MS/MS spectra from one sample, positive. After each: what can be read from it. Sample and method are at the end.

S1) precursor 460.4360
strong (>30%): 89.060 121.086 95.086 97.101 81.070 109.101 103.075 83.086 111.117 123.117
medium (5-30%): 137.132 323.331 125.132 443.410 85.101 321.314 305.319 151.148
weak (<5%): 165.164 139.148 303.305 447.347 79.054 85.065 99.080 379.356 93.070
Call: The ion is C27H58NO4+. It comes off at 10.2 min.
Assigned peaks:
81.070 = C6H9+
83.086 = C6H11+
85.101 = C6H13+
95.086 = C7H11+
97.101 = C7H13+
103.075 = C5H11O2+
109.101 = C8H13+
111.117 = C8H15+
121.086 = C5H13O3+
123.117 = C9H15+
125.132 = C9H17+
137.132 = C10H17+
139.148 = C10H19+
151.148 = C11H19+
165.164 = C12H21+
443.410 = C27H55O4+

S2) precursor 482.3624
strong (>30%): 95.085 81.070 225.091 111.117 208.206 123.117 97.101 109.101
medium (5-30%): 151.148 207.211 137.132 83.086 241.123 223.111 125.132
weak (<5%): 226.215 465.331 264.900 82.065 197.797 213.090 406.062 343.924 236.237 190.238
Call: The ion is C31H48NO3+. It comes off at 9.9 min.
Assigned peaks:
81.070 = C6H9+
83.086 = C6H11+
95.085 = C7H11+
97.101 = C7H13+
109.101 = C8H13+
111.117 = C8H15+
123.117 = C9H15+
125.132 = C9H17+
137.132 = C10H17+
151.148 = C11H19+
207.211 = C15H27+
208.206 = C14H26N+
223.111 = C16H15O+
225.091 = C15H13O2+
241.123 = C16H17O2+

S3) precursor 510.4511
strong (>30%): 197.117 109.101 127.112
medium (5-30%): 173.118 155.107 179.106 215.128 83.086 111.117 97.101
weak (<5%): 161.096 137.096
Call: Formula only (level 4): ion C31H60NO4+; adduct uncertain. It comes off at 10.2 min.
Assigned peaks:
83.086 = C6H11+
97.101 = C7H13+
109.101 = C8H13+
111.117 = C8H15+
127.112 = C8H15O+
155.107 = C9H15O2+
161.096 = C11H13O+
173.118 = C9H17O3+
179.106 = C11H15O2+
197.117 = C11H17O3+
215.128 = C11H19O4+

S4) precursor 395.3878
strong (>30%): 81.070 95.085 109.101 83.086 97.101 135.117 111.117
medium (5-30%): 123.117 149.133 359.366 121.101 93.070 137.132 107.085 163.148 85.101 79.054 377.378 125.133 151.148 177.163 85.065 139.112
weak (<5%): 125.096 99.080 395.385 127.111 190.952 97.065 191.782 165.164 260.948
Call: The ion is C26H51O2+. It comes off at 10.0 min.
Assigned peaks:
79.054 = C6H7+
81.070 = C6H9+
83.086 = C6H11+
85.065 = C5H9O+
85.101 = C6H13+
93.070 = C7H9+
95.085 = C7H11+
97.101 = C7H13+
107.085 = C8H11+
109.101 = C8H13+
111.117 = C8H15+
121.101 = C9H13+
123.117 = C9H15+
125.096 = C8H13O+
125.133 = C9H17+
135.117 = C10H15+
137.132 = C10H17+
139.112 = C9H15O+
149.133 = C11H17+
151.148 = C11H19+
163.148 = C12H19+
177.163 = C13H21+
359.366 = C26H47+
377.378 = C26H49O+
395.385 = C26H51O2+ precursor

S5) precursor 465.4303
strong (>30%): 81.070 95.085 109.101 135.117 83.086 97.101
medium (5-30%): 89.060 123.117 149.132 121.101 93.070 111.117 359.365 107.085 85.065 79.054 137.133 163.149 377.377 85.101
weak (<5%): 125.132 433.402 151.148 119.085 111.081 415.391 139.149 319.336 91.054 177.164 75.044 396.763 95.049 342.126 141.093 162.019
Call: The ion is C30H57O3+. It comes off at 10.1 min.
Assigned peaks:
79.054 = C6H7+
81.070 = C6H9+
83.086 = C6H11+
85.065 = C5H9O+
85.101 = C6H13+
93.070 = C7H9+
95.085 = C7H11+
97.101 = C7H13+
107.085 = C8H11+
109.101 = C8H13+
111.117 = C8H15+
121.101 = C9H13+
123.117 = C9H15+
125.132 = C9H17+
135.117 = C10H15+
137.133 = C10H17+
149.132 = C11H17+
151.148 = C11H19+
163.149 = C12H19+
377.377 = C26H49O+

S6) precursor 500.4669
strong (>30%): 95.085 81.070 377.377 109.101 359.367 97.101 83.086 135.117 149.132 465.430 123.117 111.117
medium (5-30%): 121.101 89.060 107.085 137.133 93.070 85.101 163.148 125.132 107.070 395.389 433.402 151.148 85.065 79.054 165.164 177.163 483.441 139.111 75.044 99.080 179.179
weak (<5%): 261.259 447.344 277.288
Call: Ion C30H62NO4+, likely [M+NH4]+ of C30H58O4; structure open. Likely class: Glycerolipids. It comes off at 10.2 min.
Assigned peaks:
75.044 = C3H7O2+
79.054 = C6H7+
81.070 = C6H9+
83.086 = C6H11+
85.065 = C5H9O+
85.101 = C6H13+
93.070 = C7H9+
95.085 = C7H11+
97.101 = C7H13+
99.080 = C6H11O+
107.070 = C4H11O3+
107.085 = C8H11+
109.101 = C8H13+
111.117 = C8H15+
121.101 = C9H13+
123.117 = C9H15+
125.132 = C9H17+
135.117 = C10H15+
137.133 = C10H17+
139.111 = C9H15O+
149.132 = C11H17+
151.148 = C11H19+
163.148 = C12H19+
165.164 = C12H21+
177.163 = C13H21+
179.179 = C13H23+
395.389 = C26H51O2+
433.402 = C29H53O2+
465.430 = C30H57O3+
483.441 = C30H59O4+

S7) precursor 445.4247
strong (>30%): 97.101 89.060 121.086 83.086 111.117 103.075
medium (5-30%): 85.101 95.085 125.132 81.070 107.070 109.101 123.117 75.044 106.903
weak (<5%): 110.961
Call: Level 4: C27H56O4 | [M+H]+. It comes off at 9.9 min.
Assigned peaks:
75.044 = C3H7O2+
81.070 = C6H9+
83.086 = C6H11+
85.101 = C6H13+
95.085 = C7H11+
97.101 = C7H13+
103.075 = C5H11O2+
107.070 = C4H11O3+
109.101 = C8H13+
111.117 = C8H15+
121.086 = C5H13O3+
123.117 = C9H15+
125.132 = C9H17+

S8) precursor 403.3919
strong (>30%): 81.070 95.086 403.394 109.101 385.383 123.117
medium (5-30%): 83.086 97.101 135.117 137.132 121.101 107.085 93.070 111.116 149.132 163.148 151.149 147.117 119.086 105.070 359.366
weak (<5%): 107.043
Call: The ion is C28H51O+. It comes off at 10.1 min.
Possible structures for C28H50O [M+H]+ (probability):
CCCCCCCCCCCCCCCCCCCCCC=CC=CC=CC=O (in silico) 0.08
none of these 0.92
Assigned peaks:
81.070 = C6H9+
83.086 = C6H11+
93.070 = C7H9+
95.086 = C7H11+
97.101 = C7H13+
105.070 = C8H9+
107.085 = C8H11+
109.101 = C8H13+
111.116 = C8H15+
119.086 = C9H11+
121.101 = C9H13+
123.117 = C9H15+
135.117 = C10H15+
137.132 = C10H17+
147.117 = C11H15+
149.132 = C11H17+
151.149 = C11H19+
163.148 = C12H19+
359.366 = C26H47+
385.383 = C28H49+
403.394 = C28H51O+ precursor

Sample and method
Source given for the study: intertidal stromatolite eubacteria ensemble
Instrument: Q Exactive
Preparation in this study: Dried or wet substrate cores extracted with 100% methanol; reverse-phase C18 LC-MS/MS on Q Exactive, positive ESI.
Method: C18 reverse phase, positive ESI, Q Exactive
Setting: Lower of pool
Material: stromatolite substrate core
Extract: methanol (100%)
Time: day 2
Core depth: top
Title: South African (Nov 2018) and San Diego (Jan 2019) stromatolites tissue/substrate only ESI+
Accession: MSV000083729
